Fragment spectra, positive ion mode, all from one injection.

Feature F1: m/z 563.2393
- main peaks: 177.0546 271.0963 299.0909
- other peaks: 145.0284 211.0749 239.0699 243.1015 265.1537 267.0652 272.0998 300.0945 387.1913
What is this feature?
Likely formula C31H34N2O8 ([M+H]+, ion C31H35N2O8+). Likely class: Stilbenes. Elutes at 204 s.
Annotated peaks: 145.0284 = C9H5O2+; 177.0546 = C10H9O3+; 239.0699 = C15H11O3+; 243.1015 = C15H15O3+; 265.1537 = C14H21N2O3+; 271.0963 = C16H15O4+; 299.0909 = C17H15O5+; 387.1913 = C21H27N2O5+

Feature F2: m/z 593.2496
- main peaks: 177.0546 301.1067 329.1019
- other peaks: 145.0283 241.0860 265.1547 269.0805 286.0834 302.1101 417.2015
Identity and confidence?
Likely formula C32H36N2O9 ([M+H]+, ion C32H37N2O9+). Likely class: Stilbenes. Elutes at 205 s.
Candidates for C32H36N2O9 [M+H]+, with the chance of each: COc1cc(C=CC(=O)NCCCCNC(=O)C(=Cc2ccc(O)c(OC)c2)c2cc(OC)c(O)c(OC)c2)ccc1O (in silico): 20%; none of these: 80%
Annotated peaks: 145.0283 = C9H5O2+; 177.0546 = C10H9O3+; 265.1547 = C14H21N2O3+; 269.0805 = C16H13O4+; 301.1067 = C17H17O5+; 329.1019 = C18H17O6+

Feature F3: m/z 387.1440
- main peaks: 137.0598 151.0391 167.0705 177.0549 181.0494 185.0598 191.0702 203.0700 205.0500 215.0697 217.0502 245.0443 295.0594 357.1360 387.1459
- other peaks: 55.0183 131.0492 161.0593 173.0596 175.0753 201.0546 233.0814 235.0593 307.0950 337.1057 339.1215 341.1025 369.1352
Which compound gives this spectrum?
Ion formula C21H23O7+; adduct and structure open. Elutes at 205 s.
Annotated peaks: 55.0183 = C3H3O+; 131.0492 = C9H7O+; 137.0598 = C8H9O2+; 151.0391 = C8H7O3+; 167.0705 = C9H11O3+; 173.0596 = C11H9O2+; 175.0753 = C11H11O2+; 177.0549 = C10H9O3+; 181.0494 = C9H9O4+; 185.0598 = C12H9O2+; 191.0702 = C11H11O3+; 201.0546 = C12H9O3+; 203.0700 = C12H11O3+; 205.0500 = C11H9O4+; 215.0697 = C13H11O3+; 217.0502 = C12H9O4+; 233.0814 = C13H13O4+; 235.0593 = C12H11O5+; 245.0443 = C13H9O5+; 339.1215 = C20H19O5+ (CH4O2 lost); 341.1025 = C19H17O6+ (C2H6O lost); 387.1459 = precursor

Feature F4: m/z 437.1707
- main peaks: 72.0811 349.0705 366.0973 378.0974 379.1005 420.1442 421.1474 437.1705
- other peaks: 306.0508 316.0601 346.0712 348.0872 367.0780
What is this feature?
Tentative composition C24H25N2O6+. Elutes at 206 s.
Annotated peaks: 72.0811 = C4H10N+; 349.0705 = C20H13O6+ (C4H12N2 lost); 366.0973 = C20H16NO6+ (C4H9N lost); 378.0974 = C21H16NO6+ (C3H9N lost); 420.1442 = C24H22NO6+ (NH3 lost); 437.1705 = precursor

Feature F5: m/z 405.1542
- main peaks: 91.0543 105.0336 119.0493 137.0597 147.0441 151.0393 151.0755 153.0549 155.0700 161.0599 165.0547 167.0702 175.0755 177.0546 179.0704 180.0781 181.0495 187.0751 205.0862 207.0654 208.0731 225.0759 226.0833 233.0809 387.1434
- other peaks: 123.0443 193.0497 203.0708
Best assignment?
Likely formula C21H24O8 ([M+H]+, ion C21H25O8+). Elutes at 206 s.
Candidates for C21H24O8 [M+H]+, with the chance of each: COc1cc(C=CCO)ccc1OC(CO)C(=O)c1cc(OC)c(O)c(OC)c1 (in silico): 14%; none of these: 86%
Annotated peaks: 91.0543 = C7H7+; 105.0336 = C7H5O+; 119.0493 = C8H7O+; 123.0443 = C7H7O2+; 137.0597 = C8H9O2+; 147.0441 = C9H7O2+; 151.0393 = C8H7O3+; 151.0755 = C9H11O2+; 153.0549 = C8H9O3+; 155.0700 = C8H11O3+; 161.0599 = C10H9O2+; 165.0547 = C9H9O3+; 167.0702 = C9H11O3+; 175.0755 = C11H11O2+; 177.0546 = C10H9O3+; 179.0704 = C10H11O3+; 180.0781 = C10H12O3+•; 181.0495 = C9H9O4+; 187.0751 = C12H11O2+; 193.0497 = C10H9O4+; 203.0708 = C12H11O3+; 205.0862 = C12H13O3+; 207.0654 = C11H11O4+; 208.0731 = C11H12O4+•; 225.0759 = C11H13O5+; 226.0833 = C11H14O5+•; 233.0809 = C13H13O4+; 387.1434 = C21H23O7+ (H2O lost)

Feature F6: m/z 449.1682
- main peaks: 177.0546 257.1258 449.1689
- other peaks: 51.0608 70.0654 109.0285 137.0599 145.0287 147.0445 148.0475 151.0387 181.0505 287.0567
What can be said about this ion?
Likely formula C23H26N2O6 ([M+Na]+, ion C23H26N2NaO6+). Another ion of the same compound would help confirm this. Elutes at 207 s.
Annotated peaks: 70.0654 = C4H8N+; 109.0285 = C6H5O2+; 137.0599 = C8H9O2+; 145.0287 = C9H5O2+; 147.0445 = C9H7O2+; 151.0387 = C8H7O3+; 177.0546 = C10H9O3+; 181.0505 = C9H9O4+; 257.1258 = C13H18N2NaO2+; 449.1689 = precursor

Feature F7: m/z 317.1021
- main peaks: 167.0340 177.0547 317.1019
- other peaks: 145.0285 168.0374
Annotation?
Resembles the [M+H]+ spectrum of 5-hydroxy-7-methoxy-2-phenyl-2,3-dihydrochromen-4-one (COc1cc(O)c2c(c1)OC(c1ccccc1)CC2=O, m/z 271.0965); the precursor differs by +CH2O2. Ion C17H17O6+, neutral C17H16O6. The scaffold is a hypothesis. Elutes at 208 s.
Annotated peaks: 167.0340 = C8H7O4+; 177.0547 = C10H9O3+; 317.1019 = precursor

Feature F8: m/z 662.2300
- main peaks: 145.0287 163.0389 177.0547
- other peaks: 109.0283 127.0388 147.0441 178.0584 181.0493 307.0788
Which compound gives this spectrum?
Likely formula C28H36O17 ([M+NH4]+, ion C28H40NO17+). Likely class: Carboxylic acids and derivatives. Elutes at 209 s.
Annotated peaks: 127.0388 = C6H7O3+; 145.0287 = C9H5O2+; 147.0441 = C9H7O2+; 163.0389 = C9H7O3+; 177.0547 = C10H9O3+

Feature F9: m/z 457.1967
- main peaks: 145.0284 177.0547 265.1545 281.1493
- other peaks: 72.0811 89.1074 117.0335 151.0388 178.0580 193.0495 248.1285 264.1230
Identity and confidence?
Level 3: related to the [M+H]+ ion of Diferuloyl putrescine, COc1cc(C=CC(=O)NCCCCNC(=O)C=Cc2ccc(O)c(OC)c2)ccc1O, with +O (+15.9949 Da). That gives C24H28N2O7 ([M+H]+). Treat the relationship as a lead only. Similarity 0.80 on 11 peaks. Elutes at 210 s.
Annotated peaks: 117.0335 = C8H5O+; 145.0284 = C9H5O2+; 177.0547 = C10H9O3+; 193.0495 = C10H9O4+; 248.1285 = C14H18NO3+; 264.1230 = C14H18NO4+; 265.1545 = C14H21N2O3+; 281.1493 = C14H21N2O4+

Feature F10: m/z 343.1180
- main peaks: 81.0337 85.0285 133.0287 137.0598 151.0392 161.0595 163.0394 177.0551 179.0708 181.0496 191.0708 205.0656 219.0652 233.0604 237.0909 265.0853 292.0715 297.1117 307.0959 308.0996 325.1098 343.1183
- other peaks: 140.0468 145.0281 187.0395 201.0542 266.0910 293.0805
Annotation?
Ion formula C19H19O6+; adduct and structure open. Elutes at 211 s.
Annotated peaks: 81.0337 = C5H5O+; 85.0285 = C4H5O2+; 133.0287 = C8H5O2+; 137.0598 = C8H9O2+; 145.0281 = C9H5O2+; 151.0392 = C8H7O3+; 161.0595 = C10H9O2+; 163.0394 = C9H7O3+; 177.0551 = C10H9O3+; 179.0708 = C10H11O3+; 181.0496 = C9H9O4+; 187.0395 = C11H7O3+; 191.0708 = C11H11O3+; 201.0542 = C12H9O3+; 205.0656 = C15H9O+; 219.0652 = C12H11O4+; 233.0604 = C16H9O2+; 237.0909 = C16H13O2+; 265.0853 = C17H13O3+ (C2H6O3 lost); 293.0805 = C18H13O4+ (CH6O2 lost); 297.1117 = C18H17O4+ (CH2O2 lost); 307.0959 = C19H15O4+ (2 H2O lost); 343.1183 = precursor

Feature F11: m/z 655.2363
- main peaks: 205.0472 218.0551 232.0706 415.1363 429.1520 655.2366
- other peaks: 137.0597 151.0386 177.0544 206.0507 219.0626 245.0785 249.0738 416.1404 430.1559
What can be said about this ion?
Likely formula C32H40O13 ([M+Na]+, ion C32H40NaO13+). Elutes at 212 s.
Candidates for C32H40O13 [M+Na]+, with the chance of each: COc1cc(C(O)C(CO)Oc2c(OC)cc(C(O)C(CO)Oc3c(OC)cc(C=CCO)cc3OC)cc2OC)ccc1O (in silico): 8%; COc1cc(C(O)C(CO)Oc2c(OC)cc(C=CCO)cc2OC)ccc1OC(CO)C(O)c1cc(OC)c(O)c(OC)c1 (in silico): 3%; none of these: 89%
Annotated peaks: 177.0544 = C10H9O3+; 205.0472 = C9H10NaO4+; 218.0551 = C10H11NaO4+•; 232.0706 = C11H13NaO4+•; 245.0785 = C12H14NaO4+; 249.0738 = C11H14NaO5+; 415.1363 = C20H24NaO8+; 429.1520 = C21H26NaO8+; 655.2366 = precursor

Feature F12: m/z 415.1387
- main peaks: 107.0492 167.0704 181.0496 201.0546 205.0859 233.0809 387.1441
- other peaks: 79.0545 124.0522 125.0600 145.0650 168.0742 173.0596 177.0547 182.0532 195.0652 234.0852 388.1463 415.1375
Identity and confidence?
Ion formula C22H23O8+; adduct and structure open. Elutes at 213 s.
Annotated peaks: 79.0545 = C6H7+; 107.0492 = C7H7O+; 125.0600 = C7H9O2+; 145.0650 = C10H9O+; 167.0704 = C9H11O3+; 173.0596 = C11H9O2+; 181.0496 = C9H9O4+; 201.0546 = C12H9O3+; 205.0859 = C12H13O3+; 233.0809 = C13H13O4+; 387.1441 = C21H23O7+ (CO lost); 415.1375 = precursor

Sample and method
Source given for the study: C57BL/6N
Acquired on: Q Exactive
Study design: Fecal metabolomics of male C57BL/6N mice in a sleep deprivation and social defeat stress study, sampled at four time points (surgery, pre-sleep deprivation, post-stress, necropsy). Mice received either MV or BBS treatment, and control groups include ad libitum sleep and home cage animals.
Time: post stress
Extract: methanol-water (1:1)
Latitude and longitude as deposited: 42.06 N, 87.67 W
Material: rodent bedding
Method: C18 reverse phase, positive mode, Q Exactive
Project: ONR Primary - Stool
